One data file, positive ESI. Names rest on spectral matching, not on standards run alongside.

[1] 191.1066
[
55.019 / 5 C3H3O+
56.966 / 3
67.055 / 8 C5H7+
79.055 / 5 C6H7+
81.070 / 8 C6H9+
83.050 / 3 C5H7O+
91.055 / 7 C7H7+
93.071 / 10 C7H9+ loss of C5H6O2
95.050 / 5 C6H7O+ loss of C6H8O
97.065 / 5 C6H9O+ loss of C6H6O
105.070 / 11 C8H9+ loss of C4H6O2
107.049 / 5 C7H7O+ loss of C5H8O
107.086 / 14 C8H11+ loss of C4H4O2
109.065 / 3
111.044 / 5 C6H7O2+ loss of C6H8
117.070 / 10 C9H9+ loss of C3H6O2
119.086 / 10 C9H11+ loss of C3H4O2
121.065 / 6 C8H9O+ loss of C4H6O
121.102 / 15 C9H13+ loss of C3H2O2
129.070 / 7 C10H9+ loss of C2H6O2
131.086 / 25 C10H11+ loss of C2H4O2
133.065 / 3
133.102 / 2
135.080 / 3
135.117 / 16 C10H15+ loss of C2O2
145.065 / 5 C10H9O+ loss of C2H6O
145.101 / 44 C11H13+ loss of CH2O2
147.117 / 5 C11H15+ loss of CO2
149.059 / 2
149.096 / 7 C10H13O+ loss of C2H2O
155.086 / 7 C12H11+ loss of 2 H2O
163.112 / 75 C11H15O+ loss of CO
173.096 / 34 C12H13O+ loss of H2O
174.099 / 3
181.122 / 5
191.107 / 100 C12H15O2+ (precursor)
]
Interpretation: Composition C12H15O2+; not identified further. (p = 1.00). It comes off at 3.5 min.
Ranked candidates: CCC=Cc1oc(O)c2c1CCC=C2 as [M+H]+ (0.09); O=C1CC2CCC(=O)C2CC=CCCO1 as [M+H-H2O]+ (0.05); O=C(O)CCCCCCC1=CC=CC1=O as [M+H-H2O]+ (in silico) (0.04); other (0.82)

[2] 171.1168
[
55.055 / 4 C4H7+
56.966 / 4
57.972 / 2
67.055 / 3 C5H7+
72.045 / 7
72.081 / 3
79.055 / 2 C6H7+ loss of C7H8
83.086 / 3 C6H11+ loss of C7H4
89.072 / 7
89.941 / 3
93.070 / 2 C7H9+ loss of C6H6
100.112 / 5
107.086 / 5 C8H11+ loss of C5H4
107.951 / 3
125.961 / 3
128.062 / 8 C10H8+•
129.070 / 10 C10H9+ loss of C3H6
130.967 / 3
142.078 / 7 C11H10+•
143.086 / 40 C11H11+ loss of C2H4
148.977 / 15
153.091 / 3
155.086 / 2 C12H11+ loss of CH4
156.093 / 48 C12H12+•
157.097 / 5
171.117 / 100 C13H15+ (precursor)
]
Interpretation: Composition C13H15+; not identified further. (p = 0.98). It comes off at 3.5 min.

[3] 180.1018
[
56.966 / 3
67.055 / 1 C5H7+
91.055 / 3 C7H7+ loss of C3H7NO2
93.070 / 3 C7H9+ loss of C3H5NO2
95.050 / 2 C6H7O+ loss of C4H7NO
95.086 / 2 C7H11+ loss of C3H3NO2
103.921 / 1
105.071 / 2 C8H9+ loss of C2H5NO2
107.073 / 1
107.086 / 3 C8H11+ loss of C2H3NO2
110.097 / 2 C7H12N+ loss of C3H2O2
111.081 / 1 C7H11O+ loss of C3H3NO
119.086 / 3 C9H11+ loss of CH3NO2
120.053 / 1
120.081 / 13 C8H10N+ loss of C2H4O2
121.065 / 3 C8H9O+ loss of C2H5NO
121.089 / 8 C8H11N+•
121.101 / 3 C9H13+ loss of CHNO2
123.081 / 2 C8H11O+ loss of C2H3NO
133.101 / 5
134.096 / 2 C9H12N+ loss of CH2O2
135.080 / 2 C9H11O+ loss of CH3NO
136.112 / 5 C9H14N+ loss of CO2
137.060 / 7 C8H9O2+ loss of C2H5N
138.092 / 15 C8H12NO+ loss of C2H2O
140.069 / 2
147.044 / 2
148.047 / 1
151.075 / 2 C9H11O2+ loss of CH3N
151.112 / 1
152.053 / 8
155.002 / 1
161.096 / 2
162.091 / 5 C10H12NO+ loss of H2O
163.112 / 2
180.102 / 100 C10H14NO2+ (precursor)
]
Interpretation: Composition C10H14NO2+; not identified further. (p = 0.99). It comes off at 3.6 min.

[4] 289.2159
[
81.071 / 30 C6H9+
83.086 / 16 C6H11+
93.071 / 25 C7H9+
95.086 / 47 C7H11+
105.070 / 25 C8H9+
107.086 / 28 C8H11+
109.102 / 20 C8H13+
119.086 / 26 C9H11+
121.101 / 19 C9H13+
131.086 / 16 C10H11+
133.101 / 19 C10H13+
135.117 / 18 C10H15+
145.102 / 28 C11H13+
147.117 / 34 C11H15+
149.133 / 16 C11H17+
151.039 / 18
157.101 / 14 C12H13+
159.117 / 24 C12H15+
161.060 / 13 C10H9O2+
161.133 / 18 C12H17+
171.117 / 14 C13H15+
173.133 / 13 C13H17+
185.132 / 22 C14H17+
197.133 / 26
211.149 / 14 C16H19+ loss of C3H10O2
213.164 / 21 C16H21+ loss of C3H8O2
225.163 / 37
229.195 / 16 C17H25+ loss of C2H4O2
243.139 / 17
243.174 / 36 C17H23O+ loss of C2H6O
243.211 / 12 C18H27+ loss of CH2O2
246.197 / 23
253.195 / 28 C19H25+ loss of 2 H2O
271.172 / 14
271.206 / 45 C19H27O+ loss of H2O
289.216 / 100 C19H29O2+ (precursor)
]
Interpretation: Composition C19H29O2+; not identified further. (p = 1.00). It comes off at 3.6 min.
Ranked candidates for C19H30O3 [M+H-H2O]+: Oxandrolone, CC12COC(=O)CC1CCC1C2CCC2(C)C1CCC2(C)O (0.10); other (0.90)

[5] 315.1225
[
81.070 / 3
105.070 / 6 C8H9+
107.050 / 16 C7H7O+
107.086 / 3
109.101 / 4
121.065 / 4
123.044 / 14 C7H7O2+
133.065 / 100 C9H9O+
134.068 / 5
145.065 / 7 C10H9O+
147.081 / 15 C10H11O+
147.117 / 8 C11H15+
149.060 / 12 C9H9O2+
161.096 / 3
165.055 / 8 C9H9O3+
251.179 / 4
269.154 / 3
269.190 / 12
279.102 / 13 C18H15O3+ loss of 2 H2O
297.112 / 19 C18H17O4+ loss of H2O
297.185 / 4
315.124 / 6 C18H19O5+ (precursor)
]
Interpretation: Composition C18H19O5+; not identified further. (p = 1.00). It comes off at 3.6 min.

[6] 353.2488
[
81.071 / 16 C6H9+
91.055 / 5 C7H7+
93.070 / 7 C7H9+
95.086 / 7 C7H11+
105.070 / 9 C8H9+
107.086 / 8 C8H11+
109.102 / 5 C8H13+
121.101 / 7 C9H13+
129.070 / 4 C10H9+
131.086 / 6 C10H11+
135.117 / 7 C10H15+
143.085 / 10 C11H11+
145.101 / 11 C11H13+
147.117 / 5 C11H15+
157.101 / 31 C12H13+
159.117 / 13 C12H15+
169.102 / 6 C13H13+
171.117 / 8 C13H15+
175.112 / 4 C12H15O+
181.123 / 6 C11H17O2+
183.117 / 5 C14H15+
197.133 / 12 C15H17+
199.147 / 4
209.134 / 6 C16H17+
211.148 / 21 C16H19+
221.154 / 5 C14H21O2+
225.164 / 7 C17H21+
239.180 / 4 C18H23+
252.188 / 5 C19H24+•
253.159 / 7 C18H21O+
271.168 / 6
297.187 / 4
311.200 / 4
317.227 / 5 C24H29+ loss of 2 H2O
335.235 / 14
353.247 / 100 C24H33O2+ (precursor)
]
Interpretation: Composition C24H33O2+; not identified further. Likely class: Steroids and steroid derivatives. (p = 0.99). It comes off at 3.6 min.

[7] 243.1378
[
55.055 / 9 C4H7+
70.066 / 6
81.071 / 13 C6H9+
90.973 / 6
93.070 / 7 C7H9+
95.086 / 27 C7H11+
105.070 / 23 C8H9+
107.086 / 14 C8H11+
109.102 / 7 C8H13+
119.086 / 14 C9H11+
131.086 / 13 C10H11+
133.101 / 16 C10H13+
143.086 / 11 C11H11+
145.102 / 17 C11H13+ loss of C5H6O2
147.117 / 25 C11H15+ loss of C5H4O2
149.133 / 16
155.085 / 10 C12H11+ loss of C4H8O2
157.102 / 9 C12H13+ loss of C4H6O2
158.948 / 6
159.117 / 20 C12H15+ loss of C4H4O2
161.096 / 10 C11H13O+ loss of C5H6O
161.133 / 7 C12H17+ loss of C4H2O2
163.076 / 15 C10H11O2+ loss of C6H8
169.102 / 8 C13H13+ loss of C3H6O2
171.117 / 9 C13H15+ loss of C3H4O2
173.132 / 12 C13H17+ loss of C3H2O2
185.133 / 8 C14H17+ loss of C2H2O2
187.111 / 12 C13H15O+ loss of C3H4O
187.148 / 16 C14H19+ loss of C2O2
197.133 / 73 C15H17+ loss of CH2O2
199.075 / 8
199.148 / 8 C15H19+ loss of CO2
201.127 / 9 C14H17O+ loss of C2H2O
215.144 / 47 C15H19O+ loss of CO
215.180 / 12
243.138 / 100 C16H19O2+ (precursor)
]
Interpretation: Composition C16H19O2+; not identified further. (p = 0.99) Possibly an in-source product of scan 4. It comes off at 3.6 min.

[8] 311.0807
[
92.050 / 17 C6H6N+
108.045 / 35 C6H6NO+
154.061 / 3 C6H8N3O2+
155.069 / 5
156.011 / 67 C6H6NO2S+
156.077 / 87 C6H10N3O2+
157.081 / 3
218.023 / 12 C6H8N3O4S+ loss of C6H7N
236.034 / 5
245.103 / 16 C12H13N4O2+ loss of H2O2S
311.081 / 100 C12H15N4O4S+ (precursor)
]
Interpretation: Putatively Sulfadimethoxine (C12H14N4O4S, [M+H]+): COc1cc(NS(=O)(=O)c2ccc(N)cc2)nc(OC)n1 Alternative with the same formula: Sulfadoxine (COc1ncnc(NS(=O)(=O)c2ccc(N)cc2)c1OC). It comes off at 3.6 min.

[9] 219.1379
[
81.071 / 9 C6H9+
91.055 / 5 C7H7+
93.070 / 5 C7H9+
105.070 / 10 C8H9+
117.070 / 6 C9H9+
119.086 / 5 C9H11+
121.065 / 3
121.101 / 4 C9H13+ loss of C5H6O2
131.086 / 14 C10H11+ loss of C4H8O2
145.065 / 5 C10H9O+ loss of C4H10O
145.101 / 8 C11H13+ loss of C3H6O2
157.101 / 22 C12H13+ loss of C2H6O2
159.081 / 5 C11H11O+ loss of C3H8O
159.117 / 100 C12H15+ loss of C2H4O2
160.120 / 7
163.076 / 10 C10H11O2+ loss of C4H8
173.133 / 25 C13H17+ loss of CH2O2
175.075 / 3
183.117 / 20 C14H15+ loss of 2 H2O
189.091 / 3
191.143 / 5 C13H19O+ loss of CO
201.128 / 25 C14H17O+ loss of H2O
219.138 / 84 C14H19O2+ (precursor)
]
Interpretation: Composition C14H19O2+; not identified further. (p = 1.00). It comes off at 3.6 min.

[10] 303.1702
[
55.055 / 13 C4H7+
81.071 / 5 C6H9+
83.086 / 37 C6H11+
95.086 / 5 C7H11+
108.081 / 31 C7H10N+
119.086 / 4
124.076 / 4 C7H10NO+
126.092 / 57 C7H12NO+
134.097 / 4 C9H12N+
136.076 / 31 C8H10NO+
145.102 / 5 C11H13+
147.117 / 3
150.092 / 100 C9H12NO+
151.095 / 3
175.112 / 3
178.087 / 58 C10H12NO2+
180.102 / 18 C10H14NO2+
183.117 / 3
227.180 / 4
233.165 / 7 C14H21N2O+ loss of C3H2O2
239.180 / 5
257.154 / 4
257.190 / 10
261.159 / 6 C15H21N2O2+ loss of C2H2O
275.176 / 22 C16H23N2O2+ loss of CO
285.158 / 5
285.186 / 6
293.186 / 3
303.168 / 14 C17H23N2O3+ (precursor)
]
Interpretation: Composition C17H23N2O3+; not identified further. (p = 0.99). It comes off at 3.7 min.

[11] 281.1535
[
55.055 / 4 C4H7+
81.071 / 6 C6H9+
95.086 / 7 C7H11+
105.070 / 6 C8H9+
107.050 / 100 C7H7O+
108.053 / 7
121.065 / 15 C8H9O+
121.102 / 7 C9H13+
133.065 / 93 C9H9O+
145.065 / 7 C10H9O+
147.080 / 50 C10H11O+
149.096 / 5 C10H13O+
161.096 / 6 C11H13O+
173.097 / 7 C12H13O+
187.112 / 43 C13H15O+ loss of C6H6O
225.092 / 24 C15H13O2+ loss of C4H8
235.151 / 24
263.165 / 8
281.155 / 36 C19H21O2+ (precursor)
]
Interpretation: Composition C19H21O2+; not identified further. (p = 0.98). It comes off at 3.7 min.

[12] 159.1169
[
55.935 / 11
67.055 / 3
72.938 / 3
85.110 / 4
90.948 / 5
91.055 / 10 C7H7+ loss of C5H8
95.086 / 5 C7H11+ loss of C5H4
105.070 / 7 C8H9+ loss of C4H6
113.964 / 5
115.055 / 4 C9H7+ loss of C3H8
117.071 / 17 C9H9+ loss of C3H6
117.960 / 5
128.951 / 8
129.070 / 7 C10H9+ loss of C2H6
131.048 / 4
131.086 / 52 C10H11+ loss of C2H4
131.975 / 6
132.081 / 17
141.070 / 5
144.057 / 12
144.093 / 10 C11H12+•
146.962 / 11
153.956 / 7
159.117 / 100 C12H15+ (precursor)
]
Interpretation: Composition C12H15+; not identified further. (p = 1.00). It comes off at 3.7 min.
Ranked candidates for C12H16O [M+H-H2O]+: 4,6-dimethyl-1,2,3,4-tetrahydronaphthalen-1-ol, Cc1ccc2c(c1)C(C)CCC2O (0.09); 1,6-dimethyl-3,4-dihydro-2H-naphthalen-1-ol, Cc1ccc2c(c1)CCCC2(C)O (0.09); 4,5-dimethyl-1,2,3,4-tetrahydronaphthalen-1-ol, Cc1cccc2c1C(C)CCC2O (0.05); 2,2,5-trimethyl-1,3-dihydroinden-1-ol, Cc1ccc2c(c1)CC(C)(C)C2O (0.03); other (0.74)

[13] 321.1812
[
55.055 / 9 C4H7+
83.086 / 23 C6H11+
108.081 / 56 C7H10N+
126.092 / 49 C7H12NO+
134.096 / 4 C9H12N+
136.076 / 18 C8H10NO+
150.091 / 75 C9H12NO+
151.095 / 4
168.102 / 100 C9H14NO2+
169.106 / 5
178.086 / 60 C10H12NO2+
179.090 / 3
196.097 / 26 C10H14NO3+
233.165 / 7 C14H21N2O+ loss of C3H4O3
261.159 / 5 C15H21N2O2+ loss of C2H4O2
275.176 / 33 C16H23N2O2+ loss of CH2O2
285.160 / 4
293.186 / 9 C16H25N2O3+ loss of CO
303.170 / 27 C17H23N2O3+ loss of H2O
321.179 / 9 C17H25N2O4+ (precursor)
]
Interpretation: Ion C17H25N2O4+, likely [M+H]+ of C17H24N2O4; structure open. (p = 0.92). It comes off at 3.7 min.

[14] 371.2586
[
81.071 / 17 C6H9+
93.070 / 14 C7H9+
95.086 / 19 C7H11+
101.060 / 9 C5H9O2+
105.071 / 11 C8H9+
107.086 / 12 C8H11+
109.102 / 14 C8H13+
119.086 / 11 C9H11+
121.101 / 18 C9H13+
123.081 / 9 C8H11O+
131.085 / 10 C10H11+
133.101 / 14 C10H13+
135.117 / 11 C10H15+
137.096 / 9 C9H13O+
143.086 / 8 C11H11+
145.102 / 18 C11H13+
147.117 / 16 C11H15+
157.101 / 19 C12H13+
159.117 / 23 C12H15+
161.133 / 12 C12H17+
171.117 / 15 C13H15+
173.133 / 10 C13H17+
175.112 / 16 C12H15O+
183.117 / 10 C14H15+
197.133 / 17 C15H17+
199.148 / 13 C15H19+
211.148 / 17 C16H19+
229.159 / 9 C16H21O+
251.180 / 11 C19H23+
253.195 / 10 C19H25+
270.198 / 9
317.226 / 10 C24H29+ loss of 3 H2O
335.237 / 23 C24H31O+ loss of 2 H2O
353.248 / 100 C24H33O2+ loss of H2O
354.251 / 11
371.257 / 97 C24H35O3+ (precursor)
]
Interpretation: Composition C24H35O3+; not identified further. (p = 1.00). It comes off at 3.7 min.

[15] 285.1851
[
69.071 / 5 C5H9+
81.070 / 6 C6H9+
83.086 / 5 C6H11+
93.071 / 9 C7H9+
95.086 / 12 C7H11+
107.050 / 8 C7H7O+
107.086 / 13 C8H11+
109.101 / 8 C8H13+
119.086 / 12 C9H11+
129.070 / 8 C10H9+
131.086 / 17 C10H11+
133.101 / 11 C10H13+
135.081 / 5 C9H11O+
143.086 / 11 C11H11+
145.101 / 18 C11H13+
147.117 / 7 C11H15+
155.086 / 11 C12H11+
157.101 / 12 C12H13+
159.117 / 8 C12H15+
161.098 / 5
169.101 / 12 C13H13+
171.117 / 15 C13H15+
173.133 / 8 C13H17+
183.117 / 15 C14H15+
197.133 / 13 C15H17+ loss of C4H8O2
201.127 / 7 C14H17O+ loss of C5H8O
211.148 / 11 C16H19+ loss of C3H6O2
225.091 / 6
225.164 / 10 C17H21+ loss of C2H4O2
239.143 / 6 C17H19O+ loss of C2H6O
239.180 / 50 C18H23+ loss of CH2O2
240.185 / 6
249.165 / 6 C19H21+ loss of 2 H2O
267.175 / 22 C19H23O+ loss of H2O
267.210 / 10
285.186 / 100 C19H25O2+ (precursor)
]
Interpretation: Composition C19H25O2+; not identified further. (p = 1.00). It comes off at 3.7 min.

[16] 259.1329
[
55.055 / 9 C4H7+
67.055 / 8 C5H7+
69.071 / 21 C5H9+
81.071 / 28 C6H9+
91.055 / 9 C7H7+
95.086 / 11 C7H11+
97.065 / 13 C6H9O+
105.070 / 17 C8H9+
107.086 / 10 C8H11+
109.101 / 11 C8H13+
117.070 / 9 C9H9+
119.086 / 11 C9H11+
123.044 / 16 C7H7O2+
124.076 / 9
131.086 / 24 C10H11+
133.101 / 11 C10H13+
135.081 / 16 C9H11O+
136.112 / 56
143.086 / 11 C11H11+
145.101 / 9 C11H13+
149.060 / 11 C9H9O2+
157.101 / 33 C12H13+
159.117 / 11 C12H15+
161.060 / 48 C10H9O2+ loss of C6H10O
163.075 / 78 C10H11O2+ loss of C6H8O
171.117 / 16 C13H15+ loss of C3H4O3
185.132 / 13 C14H17+ loss of C2H2O3
199.111 / 8 C14H15O+ loss of C2H4O2
212.083 / 21 C14H12O2+•
213.129 / 14
213.164 / 71
223.149 / 8
241.123 / 16 C16H17O2+ loss of H2O
241.159 / 14
241.195 / 17
259.133 / 100 C16H19O3+ (precursor)
]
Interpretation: Composition C16H19O3+; not identified further. (p = 0.98). It comes off at 3.7 min.

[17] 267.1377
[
81.070 / 6 C6H9+
84.081 / 9
95.086 / 5 C7H11+
105.070 / 7 C8H9+
107.050 / 100 C7H7O+
107.086 / 3
117.070 / 3
119.086 / 3
121.065 / 9 C8H9O+
130.087 / 3
131.085 / 4
133.065 / 33 C9H9O+
133.101 / 5 C10H13+
143.086 / 5 C11H11+
145.101 / 4
147.080 / 17 C10H11O+
159.081 / 16 C11H11O+
169.101 / 4
171.117 / 4
173.096 / 7 C12H13O+ loss of C6H6O
183.117 / 7 C14H15+ loss of C4H4O2
185.096 / 3
197.133 / 4
209.134 / 4
211.112 / 7 C15H15O+ loss of C3H4O
225.127 / 3
225.165 / 4
239.180 / 4
249.165 / 7
]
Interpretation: Composition C18H19O2+; not identified further. (p = 1.00). It comes off at 3.7 min.

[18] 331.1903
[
81.071 / 11 C6H9+
83.086 / 7 C6H11+
93.071 / 8 C7H9+
95.086 / 11 C7H11+
105.070 / 8 C8H9+
107.086 / 13 C8H11+
109.102 / 8 C8H13+
119.086 / 9 C9H11+
121.101 / 7 C9H13+
131.086 / 8 C10H11+
133.102 / 9 C10H13+
135.081 / 10 C9H11O+
145.101 / 12 C11H13+
147.081 / 19 C10H11O+
147.117 / 8 C11H15+
157.102 / 7 C12H13+
159.117 / 12 C12H15+
161.096 / 7 C11H13O+
163.075 / 12 C10H11O2+
183.117 / 10 C14H15+
187.112 / 6 C13H15O+
191.107 / 8 C12H15O2+
203.107 / 21 C13H15O2+
209.133 / 8 C16H17+
211.112 / 10 C15H15O+
217.122 / 6 C14H17O2+
225.164 / 7 C17H21+
229.123 / 8 C15H17O2+
239.179 / 18 C18H23+ loss of C2H4O4
249.163 / 10
257.190 / 9 C18H25O+ loss of C2H2O3
267.175 / 42 C19H23O+ loss of CH2O2 + H2O
285.185 / 61 C19H25O2+ loss of CH2O2
313.180 / 24 C20H25O3+ loss of H2O
313.216 / 9
331.191 / 100 C20H27O4+ (precursor)
]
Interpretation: Composition C20H27O4+; not identified further. (p = 1.00). It comes off at 3.7 min.

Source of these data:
Sample origin: Rattus norvegicus
Instrument: Q Exactive
Study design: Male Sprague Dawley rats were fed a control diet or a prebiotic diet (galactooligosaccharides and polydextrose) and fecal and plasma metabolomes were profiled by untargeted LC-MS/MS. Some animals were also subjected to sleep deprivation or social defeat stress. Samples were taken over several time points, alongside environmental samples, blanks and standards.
Treatment: prebiotic diet (GOS and polydextrose)
Method: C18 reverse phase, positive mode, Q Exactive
Strain: Sprague Dawley
Latitude and longitude as deposited: 42.06 N, 87.67 W
Time: time point 2
Extract: methanol-water methanol-water (1:1)
Material: feces
Dataset: ONR Primary - Stool and Plasma
